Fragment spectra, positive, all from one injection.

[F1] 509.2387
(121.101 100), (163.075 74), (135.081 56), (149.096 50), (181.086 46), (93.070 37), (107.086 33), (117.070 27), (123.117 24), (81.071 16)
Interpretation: The ion is C26H37O10+. Retention 6.0 min.
Peak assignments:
  m/z 181.086 C10H13O3+
  m/z 123.117 C9H15+
  m/z 117.070 C9H9+
  m/z 107.086 C8H11+
  m/z 93.070 C7H9+
  m/z 81.071 C6H9+

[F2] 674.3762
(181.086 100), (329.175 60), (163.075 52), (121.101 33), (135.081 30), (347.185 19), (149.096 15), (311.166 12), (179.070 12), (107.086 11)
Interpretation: The ion is C33H56NO13+. Retention 6.0 min.
Peak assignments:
  m/z 347.185 C20H27O5+
  m/z 329.175 C20H25O4+
  m/z 311.166 C20H23O3+
  m/z 181.086 C10H13O3+
  m/z 179.070 C10H11O3+
  m/z 107.086 C8H11+

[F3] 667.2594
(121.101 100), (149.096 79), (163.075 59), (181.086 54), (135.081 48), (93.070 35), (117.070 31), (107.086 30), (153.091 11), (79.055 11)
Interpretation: The ion is C32H43O15+. Retention 6.0 min.
Peak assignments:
  m/z 181.086 C10H13O3+
  m/z 153.091 C9H13O2+
  m/z 117.070 C9H9+
  m/z 107.086 C8H11+
  m/z 93.070 C7H9+
  m/z 79.055 C6H7+

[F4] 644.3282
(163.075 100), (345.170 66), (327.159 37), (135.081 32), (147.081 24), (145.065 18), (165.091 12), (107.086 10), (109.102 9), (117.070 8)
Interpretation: Likely formula C31H46O13 ([M+NH4]+, ion C31H50NO13+). Retention 6.0 min.
Peak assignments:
  m/z 345.170 C20H25O5+
  m/z 327.159 C20H23O4+
  m/z 145.065 C10H9O+
  m/z 117.070 C9H9+
  m/z 109.102 C8H13+
  m/z 107.086 C8H11+

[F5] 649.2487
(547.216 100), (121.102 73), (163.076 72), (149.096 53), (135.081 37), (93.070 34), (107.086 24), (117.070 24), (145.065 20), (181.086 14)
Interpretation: The ion is C32H41O14+. Retention 6.0 min.
Peak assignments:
  m/z 547.216 C28H35O11+ (loss of C4H6O3)
  m/z 181.086 C10H13O3+
  m/z 145.065 C10H9O+
  m/z 117.070 C9H9+
  m/z 107.086 C8H11+
  m/z 93.070 C7H9+

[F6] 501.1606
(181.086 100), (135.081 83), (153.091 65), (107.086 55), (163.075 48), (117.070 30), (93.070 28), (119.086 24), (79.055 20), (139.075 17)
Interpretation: The ion is C22H29O13+. Retention 6.1 min.
Peak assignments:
  m/z 181.086 C10H13O3+
  m/z 153.091 C9H13O2+
  m/z 139.075 C8H11O2+
  m/z 119.086 C9H11+
  m/z 117.070 C9H9+
  m/z 107.086 C8H11+
  m/z 93.070 C7H9+
  m/z 79.055 C6H7+

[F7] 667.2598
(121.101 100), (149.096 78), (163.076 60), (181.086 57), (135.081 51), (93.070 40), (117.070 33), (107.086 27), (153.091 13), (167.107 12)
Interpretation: The ion is C32H43O15+. Retention 6.1 min.
Peak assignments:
  m/z 181.086 C10H13O3+
  m/z 153.091 C9H13O2+
  m/z 117.070 C9H9+
  m/z 107.086 C8H11+
  m/z 93.070 C7H9+

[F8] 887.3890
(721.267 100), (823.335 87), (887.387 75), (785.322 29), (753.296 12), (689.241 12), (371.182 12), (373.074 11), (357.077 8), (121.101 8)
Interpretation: Not annotated. Retention 6.1 min.

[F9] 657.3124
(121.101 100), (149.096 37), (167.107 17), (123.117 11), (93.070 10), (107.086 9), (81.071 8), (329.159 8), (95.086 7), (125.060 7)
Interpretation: The ion is C32H49O14+. Retention 6.1 min.
Peak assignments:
  m/z 329.159 C16H25O7+
  m/z 125.060 C7H9O2+
  m/z 123.117 C9H15+
  m/z 107.086 C8H11+
  m/z 95.086 C7H11+
  m/z 93.070 C7H9+
  m/z 81.071 C6H9+

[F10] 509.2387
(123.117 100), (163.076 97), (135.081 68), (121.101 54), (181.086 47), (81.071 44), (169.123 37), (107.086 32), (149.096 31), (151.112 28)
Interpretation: The ion is C26H37O10+. Retention 6.1 min.
Peak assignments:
  m/z 181.086 C10H13O3+
  m/z 169.123 C10H17O2+
  m/z 151.112 C10H15O+
  m/z 123.117 C9H15+
  m/z 107.086 C8H11+
  m/z 81.071 C6H9+

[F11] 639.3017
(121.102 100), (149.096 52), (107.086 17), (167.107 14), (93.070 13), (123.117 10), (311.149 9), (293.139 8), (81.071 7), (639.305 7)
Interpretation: The ion is C32H47O13+. Retention 6.1 min.
Peak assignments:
  m/z 639.305 precursor
  m/z 311.149 C16H23O6+
  m/z 293.139 C16H21O5+
  m/z 123.117 C9H15+
  m/z 107.086 C8H11+
  m/z 93.070 C7H9+
  m/z 81.071 C6H9+

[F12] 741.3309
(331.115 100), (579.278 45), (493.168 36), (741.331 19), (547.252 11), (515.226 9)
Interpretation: Not annotated. Retention 6.1 min.

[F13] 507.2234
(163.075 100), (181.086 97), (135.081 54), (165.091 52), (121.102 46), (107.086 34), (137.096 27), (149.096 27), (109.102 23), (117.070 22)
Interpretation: The ion is C26H35O10+. Retention 6.1 min.
Peak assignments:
  m/z 181.086 C10H13O3+
  m/z 137.096 C9H13O+
  m/z 117.070 C9H9+
  m/z 109.102 C8H13+
  m/z 107.086 C8H11+

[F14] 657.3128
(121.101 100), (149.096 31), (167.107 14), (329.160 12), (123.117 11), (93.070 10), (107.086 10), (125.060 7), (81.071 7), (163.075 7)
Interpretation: The ion is C32H49O14+. Retention 6.1 min.
Peak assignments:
  m/z 329.160 C16H25O7+
  m/z 125.060 C7H9O2+
  m/z 123.117 C9H15+
  m/z 107.086 C8H11+
  m/z 93.070 C7H9+
  m/z 81.071 C6H9+

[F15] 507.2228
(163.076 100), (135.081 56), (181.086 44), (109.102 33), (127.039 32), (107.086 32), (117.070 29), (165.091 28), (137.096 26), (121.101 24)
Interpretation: The ion is C26H35O10+. Class: Prenol lipids. Retention 6.1 min.
Peak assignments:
  m/z 181.086 C10H13O3+
  m/z 137.096 C9H13O+
  m/z 127.039 C6H7O3+
  m/z 117.070 C9H9+
  m/z 109.102 C8H13+
  m/z 107.086 C8H11+

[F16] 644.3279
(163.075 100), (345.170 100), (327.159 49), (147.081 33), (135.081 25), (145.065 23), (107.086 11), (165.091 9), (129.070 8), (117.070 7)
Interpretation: Likely formula C31H46O13 ([M+NH4]+, ion C31H50NO13+). Retention 6.1 min.
Peak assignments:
  m/z 345.170 C20H25O5+
  m/z 327.159 C20H23O4+
  m/z 145.065 C10H9O+
  m/z 129.070 C10H9+
  m/z 117.070 C9H9+
  m/z 107.086 C8H11+

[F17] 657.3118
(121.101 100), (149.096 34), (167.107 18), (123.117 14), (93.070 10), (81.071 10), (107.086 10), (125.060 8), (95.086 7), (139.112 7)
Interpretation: The ion is C32H49O14+. Retention 6.1 min.
Peak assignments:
  m/z 139.112 C9H15O+
  m/z 125.060 C7H9O2+
  m/z 123.117 C9H15+
  m/z 107.086 C8H11+
  m/z 95.086 C7H11+
  m/z 93.070 C7H9+
  m/z 81.071 C6H9+

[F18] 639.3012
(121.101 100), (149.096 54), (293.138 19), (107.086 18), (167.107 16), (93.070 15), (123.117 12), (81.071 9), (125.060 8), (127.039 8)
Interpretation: The ion is C32H47O13+. Retention 6.1 min.
Peak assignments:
  m/z 293.138 C16H21O5+
  m/z 127.039 C6H7O3+
  m/z 125.060 C7H9O2+
  m/z 123.117 C9H15+
  m/z 107.086 C8H11+
  m/z 93.070 C7H9+
  m/z 81.071 C6H9+

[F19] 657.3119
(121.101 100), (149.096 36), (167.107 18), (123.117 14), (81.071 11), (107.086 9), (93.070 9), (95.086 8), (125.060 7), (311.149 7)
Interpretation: The ion is C32H49O14+. Retention 6.1 min.
Peak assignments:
  m/z 311.149 C16H23O6+
  m/z 125.060 C7H9O2+
  m/z 123.117 C9H15+
  m/z 107.086 C8H11+
  m/z 95.086 C7H11+
  m/z 93.070 C7H9+
  m/z 81.071 C6H9+

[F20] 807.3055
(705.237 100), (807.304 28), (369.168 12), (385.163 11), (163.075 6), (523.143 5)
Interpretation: Not annotated. Retention 6.2 min.

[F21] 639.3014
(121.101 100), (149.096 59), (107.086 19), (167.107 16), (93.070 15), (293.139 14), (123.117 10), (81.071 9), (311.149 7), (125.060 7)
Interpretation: The ion is C32H47O13+. Retention 6.2 min.
Peak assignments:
  m/z 311.149 C16H23O6+
  m/z 293.139 C16H21O5+
  m/z 125.060 C7H9O2+
  m/z 123.117 C9H15+
  m/z 107.086 C8H11+
  m/z 93.070 C7H9+
  m/z 81.071 C6H9+

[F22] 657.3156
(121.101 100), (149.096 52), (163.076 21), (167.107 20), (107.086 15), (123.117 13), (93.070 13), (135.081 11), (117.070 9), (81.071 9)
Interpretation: The ion is C32H49O14+. Retention 6.2 min.
Peak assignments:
  m/z 123.117 C9H15+
  m/z 117.070 C9H9+
  m/z 107.086 C8H11+
  m/z 93.070 C7H9+
  m/z 81.071 C6H9+

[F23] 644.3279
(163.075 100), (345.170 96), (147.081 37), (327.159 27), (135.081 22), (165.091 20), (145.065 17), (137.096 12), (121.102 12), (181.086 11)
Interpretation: Likely formula C31H46O13 ([M+NH4]+, ion C31H50NO13+). Retention 6.2 min.
Peak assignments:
  m/z 345.170 C20H25O5+
  m/z 327.159 C20H23O4+
  m/z 181.086 C10H13O3+
  m/z 145.065 C10H9O+
  m/z 137.096 C9H13O+

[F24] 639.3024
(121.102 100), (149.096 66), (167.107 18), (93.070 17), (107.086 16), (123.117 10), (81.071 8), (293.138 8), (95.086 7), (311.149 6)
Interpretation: The ion is C32H47O13+. Retention 6.2 min.
Peak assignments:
  m/z 311.149 C16H23O6+
  m/z 293.138 C16H21O5+
  m/z 123.117 C9H15+
  m/z 107.086 C8H11+
  m/z 95.086 C7H11+
  m/z 93.070 C7H9+
  m/z 81.071 C6H9+

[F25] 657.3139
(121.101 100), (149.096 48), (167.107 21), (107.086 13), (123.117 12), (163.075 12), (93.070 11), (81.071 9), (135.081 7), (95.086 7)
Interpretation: The ion is C32H49O14+. Retention 6.2 min.
Peak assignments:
  m/z 123.117 C9H15+
  m/z 107.086 C8H11+
  m/z 95.086 C7H11+
  m/z 93.070 C7H9+
  m/z 81.071 C6H9+

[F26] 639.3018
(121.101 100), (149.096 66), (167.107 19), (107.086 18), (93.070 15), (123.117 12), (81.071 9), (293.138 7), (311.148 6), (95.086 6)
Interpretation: The ion is C32H47O13+. Retention 6.2 min.
Peak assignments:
  m/z 311.148 C16H23O6+
  m/z 293.138 C16H21O5+
  m/z 123.117 C9H15+
  m/z 107.086 C8H11+
  m/z 95.086 C7H11+
  m/z 93.070 C7H9+
  m/z 81.071 C6H9+

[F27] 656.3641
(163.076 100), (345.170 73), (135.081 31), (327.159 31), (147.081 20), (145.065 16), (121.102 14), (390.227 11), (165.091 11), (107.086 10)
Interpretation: Likely formula C33H50O12 ([M+NH4]+, ion C33H54NO12+). Retention 6.2 min.
Peak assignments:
  m/z 390.227 C22H32NO5+
  m/z 345.170 C20H25O5+
  m/z 327.159 C20H23O4+
  m/z 145.065 C10H9O+
  m/z 107.086 C8H11+

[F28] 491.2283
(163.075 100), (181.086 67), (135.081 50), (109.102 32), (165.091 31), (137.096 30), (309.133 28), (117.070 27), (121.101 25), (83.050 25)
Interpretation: Best ion formula, uncertain: C26H35O9+. Retention 6.2 min.
Peak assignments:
  m/z 309.133 C16H21O6+ (loss of C10H14O3)
  m/z 181.086 C10H13O3+
  m/z 137.096 C9H13O+
  m/z 117.070 C9H9+
  m/z 109.102 C8H13+
  m/z 83.050 C5H7O+

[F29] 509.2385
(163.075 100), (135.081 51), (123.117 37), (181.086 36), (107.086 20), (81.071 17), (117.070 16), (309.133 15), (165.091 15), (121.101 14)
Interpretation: The ion is C26H37O10+. Retention 6.2 min.
Peak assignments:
  m/z 309.133 C16H21O6+
  m/z 181.086 C10H13O3+
  m/z 123.117 C9H15+
  m/z 117.070 C9H9+
  m/z 107.086 C8H11+
  m/z 81.071 C6H9+

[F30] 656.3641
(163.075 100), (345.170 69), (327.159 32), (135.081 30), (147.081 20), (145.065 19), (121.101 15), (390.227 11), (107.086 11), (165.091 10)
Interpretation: Likely formula C33H50O12 ([M+NH4]+, ion C33H54NO12+). Retention 6.2 min.
Peak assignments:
  m/z 390.227 C22H32NO5+
  m/z 345.170 C20H25O5+
  m/z 327.159 C20H23O4+
  m/z 145.065 C10H9O+
  m/z 107.086 C8H11+

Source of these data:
Organism: Penstemon hirsutus
Instrument: Orbitrap Fusion
Material: leaf
Setting: botanical garden, adult live plants
Project: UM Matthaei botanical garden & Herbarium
Keywords: Plant peptides
Accession: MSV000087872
